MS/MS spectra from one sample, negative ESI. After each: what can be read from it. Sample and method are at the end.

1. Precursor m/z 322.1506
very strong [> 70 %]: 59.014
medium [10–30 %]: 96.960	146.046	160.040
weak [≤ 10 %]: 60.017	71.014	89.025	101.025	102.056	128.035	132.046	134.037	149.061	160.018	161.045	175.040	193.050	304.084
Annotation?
Composition C13H24NO8-; not identified further. (p = 0.90). Energy setting: 27.5.
Peak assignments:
59.014: C2H3O2-
102.056: C4H8NO2-
128.035: C5H6NO3- (loss of C8H18O5)
146.046: C5H8NO4- (loss of C8H16O4)
149.061: C9H9O2- (loss of C4H15NO6)
160.040: C9H6NO2- (loss of C4H18O6)

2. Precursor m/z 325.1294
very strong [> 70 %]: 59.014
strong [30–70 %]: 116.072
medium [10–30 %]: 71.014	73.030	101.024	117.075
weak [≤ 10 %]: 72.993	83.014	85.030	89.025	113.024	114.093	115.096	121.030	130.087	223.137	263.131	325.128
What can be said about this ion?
Ion C16H21O7-, likely [M-H]- of C16H22O7; structure open. (p = 0.92). Energy setting: 27.5.
Peak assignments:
59.014: C2H3O2-
71.014: C3H3O2-
73.030: C3H5O2-
83.014: C4H3O2-
89.025: C3H5O3-
101.024: C4H5O3-
113.024: C5H5O3-
121.030: C7H5O2-
325.128: C16H21O7- precursor

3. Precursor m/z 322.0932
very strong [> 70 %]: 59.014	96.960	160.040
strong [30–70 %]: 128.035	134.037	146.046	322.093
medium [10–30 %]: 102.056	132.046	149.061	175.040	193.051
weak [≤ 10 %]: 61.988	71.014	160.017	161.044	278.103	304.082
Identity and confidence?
Ion C15H16NO7-, likely [M-H]- of C15H17NO7; structure open. (p = 0.97). Energy setting: 27.5.
Ranked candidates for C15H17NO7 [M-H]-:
0.41 COc1cc(C=CC(=O)NC(CCC(=O)O)C(=O)O)ccc1O
0.03 N-(isoferuloyl)-glutamic acid, COc1ccc(C=CC(=O)NC(CCC(=O)O)C(=O)O)cc1O
0.56 none of these
Peak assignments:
59.014: C2H3O2-
102.056: C4H8NO2-
128.035: C5H6NO3- (loss of C10H10O4)
132.046: C8H6NO- (loss of C7H10O6)
134.037: C8H6O2-•
146.046: C5H8NO4- (loss of C10H8O3)
149.061: C9H9O2- (loss of C6H7NO5)
160.040: C9H6NO2- (loss of C6H10O5)
175.040: C10H7O3- (loss of C5H9NO4)
193.051: C10H9O4- (loss of C5H7NO3)
322.093: C15H16NO7- precursor

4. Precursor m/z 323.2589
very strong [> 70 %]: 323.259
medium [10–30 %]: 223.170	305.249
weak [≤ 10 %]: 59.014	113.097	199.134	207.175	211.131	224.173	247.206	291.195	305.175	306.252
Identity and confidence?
Composition C20H35O3-; not identified further. (p = 1.00). Energy setting: 27.5.
Peak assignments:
59.014: C2H3O2-
113.097: C7H13O-
199.134: C11H19O3- (loss of C9H16)
207.175: C14H23O- (loss of C6H12O2)
223.170: C14H23O2- (loss of C6H12O)
247.206: C17H27O- (loss of C3H8O2)
305.249: C20H33O2- (loss of H2O)
323.259: C20H35O3- precursor

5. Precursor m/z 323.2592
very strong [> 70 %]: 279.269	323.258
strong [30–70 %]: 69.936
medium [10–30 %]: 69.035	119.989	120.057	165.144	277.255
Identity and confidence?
Composition C20H35O3-; not identified further. (p = 1.00). Energy setting: 27.5.
Peak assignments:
69.035: C4H5O-
120.057: C8H8O-•
277.255: C19H33O- (loss of CH2O2)
279.269: C19H35O- (loss of CO2)
323.258: C20H35O3- precursor

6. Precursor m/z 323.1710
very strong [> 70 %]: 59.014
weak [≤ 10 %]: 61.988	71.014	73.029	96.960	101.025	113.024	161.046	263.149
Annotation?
Composition C14H27O8-; not identified further. (p = 1.00). Energy setting: 27.5.
Peak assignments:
59.014: C2H3O2-

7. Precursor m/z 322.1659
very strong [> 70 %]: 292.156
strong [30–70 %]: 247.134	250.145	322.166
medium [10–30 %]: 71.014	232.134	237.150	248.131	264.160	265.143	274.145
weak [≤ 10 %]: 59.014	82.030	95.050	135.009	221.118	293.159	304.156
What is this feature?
Composition C17H24NO5-; not identified further. (p = 0.98). Energy setting: 27.5.
Peak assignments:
59.014: C2H3O2-
71.014: C3H3O2-
82.030: C4H4NO-
95.050: C6H7O-
221.118: C13H17O3- (loss of C4H7NO2)
232.134: C14H18NO2- (loss of C3H6O3)
237.150: C14H21O3- (loss of C3H3NO2)
247.134: C15H19O3- (loss of C2H5NO2)
250.145: C14H20NO3- (loss of C3H4O2)
274.145: C16H20NO3- (loss of CH4O2)
292.156: C16H22NO4- (loss of CH2O)
304.156: C17H22NO4- (loss of H2O)
322.166: C17H24NO5- precursor

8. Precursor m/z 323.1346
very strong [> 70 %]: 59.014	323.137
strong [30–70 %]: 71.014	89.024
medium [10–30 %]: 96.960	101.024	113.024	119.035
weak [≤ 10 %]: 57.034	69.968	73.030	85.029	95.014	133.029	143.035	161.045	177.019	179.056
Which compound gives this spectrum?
Composition C13H23O9-; not identified further. (p = 1.00). Energy setting: 27.5.
Peak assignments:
59.014: C2H3O2-
71.014: C3H3O2-
85.029: C4H5O2-
89.024: C3H5O3-
101.024: C4H5O3-
113.024: C5H5O3-
119.035: C4H7O4-
179.056: C6H11O6- (loss of C7H12O3)
323.137: C13H23O9- precursor

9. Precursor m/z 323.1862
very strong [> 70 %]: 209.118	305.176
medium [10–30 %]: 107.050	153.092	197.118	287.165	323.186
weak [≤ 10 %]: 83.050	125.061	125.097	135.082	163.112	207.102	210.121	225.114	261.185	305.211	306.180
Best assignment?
Ion C18H27O5-, likely [M-H]- of C18H28O5; structure open. (p = 0.99). Energy setting: 27.5.
Ranked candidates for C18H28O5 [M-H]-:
0.13 CCC=CCC1(O)C(=O)C=CC1(O)CCCCCCCC(=O)O (in silico)
0.87 none of these
Peak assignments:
83.050: C5H7O-
107.050: C7H7O-
125.061: C7H9O2- (loss of C11H18O3)
125.097: C8H13O- (loss of C10H14O4)
135.082: C9H11O- (loss of C9H16O4)
153.092: C9H13O2- (loss of C9H14O3)
163.112: C11H15O- (loss of C7H12O4)
197.118: C11H17O3- (loss of C7H10O2)
207.102: C12H15O3- (loss of C6H12O2)
209.118: C12H17O3- (loss of C6H10O2)
225.114: C12H17O4- (loss of C6H10O)
261.185: C17H25O2- (loss of CH2O3)
287.165: C18H23O3- (loss of 2 H2O)
305.176: C18H25O4- (loss of H2O)
323.186: C18H27O5- precursor

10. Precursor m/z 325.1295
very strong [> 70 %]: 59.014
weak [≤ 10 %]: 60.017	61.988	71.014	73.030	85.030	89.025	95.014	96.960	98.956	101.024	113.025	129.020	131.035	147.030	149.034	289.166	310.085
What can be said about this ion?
Ion C16H21O7-, likely [M-H]- of C16H22O7; structure open. (p = 0.96). Energy setting: 27.5.
Peak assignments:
59.014: C2H3O2-
71.014: C3H3O2-
101.024: C4H5O3-
113.025: C5H5O3-

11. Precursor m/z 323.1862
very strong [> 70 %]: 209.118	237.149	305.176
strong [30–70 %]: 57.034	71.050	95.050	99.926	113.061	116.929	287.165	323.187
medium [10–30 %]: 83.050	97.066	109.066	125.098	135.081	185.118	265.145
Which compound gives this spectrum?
Ion C18H27O5-, likely [M-H]- of C18H28O5; structure open. (p = 0.97). Energy setting: 27.5.
Peak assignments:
57.034: C3H5O-
71.050: C4H7O-
83.050: C5H7O-
95.050: C6H7O-
97.066: C6H9O-
109.066: C7H9O-
113.061: C6H9O2-
125.098: C8H13O- (loss of C10H14O4)
135.081: C9H11O- (loss of C9H16O4)
185.118: C10H17O3- (loss of C8H10O2)
209.118: C12H17O3- (loss of C6H10O2)
237.149: C14H21O3- (loss of C4H6O2)
265.145: C15H21O4- (loss of C3H6O)
287.165: C18H23O3- (loss of 2 H2O)
305.176: C18H25O4- (loss of H2O)
323.187: C18H27O5- precursor

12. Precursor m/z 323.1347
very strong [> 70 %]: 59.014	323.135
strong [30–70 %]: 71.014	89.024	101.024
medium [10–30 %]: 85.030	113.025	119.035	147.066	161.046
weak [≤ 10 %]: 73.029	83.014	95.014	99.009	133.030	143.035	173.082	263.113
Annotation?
Composition C13H23O9-; not identified further. (p = 1.00). Energy setting: 27.5.
Peak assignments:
59.014: C2H3O2-
71.014: C3H3O2-
73.029: C3H5O2-
85.030: C4H5O2-
89.024: C3H5O3-
95.014: C5H3O2-
101.024: C4H5O3-
113.025: C5H5O3-
119.035: C4H7O4-
143.035: C6H7O4- (loss of C7H16O5)
147.066: C6H11O4- (loss of C7H12O5)
161.046: C6H9O5- (loss of C7H14O4)
173.082: C8H13O4- (loss of C5H10O5)
263.113: C11H19O7- (loss of C2H4O2)
323.135: C13H23O9- precursor

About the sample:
Source given for the study: Rostellularia procumbens
MS platform: Q Exactive
Study: Reference metabolome of Rostellularia procumbens, several tissues, redundant spectra removed
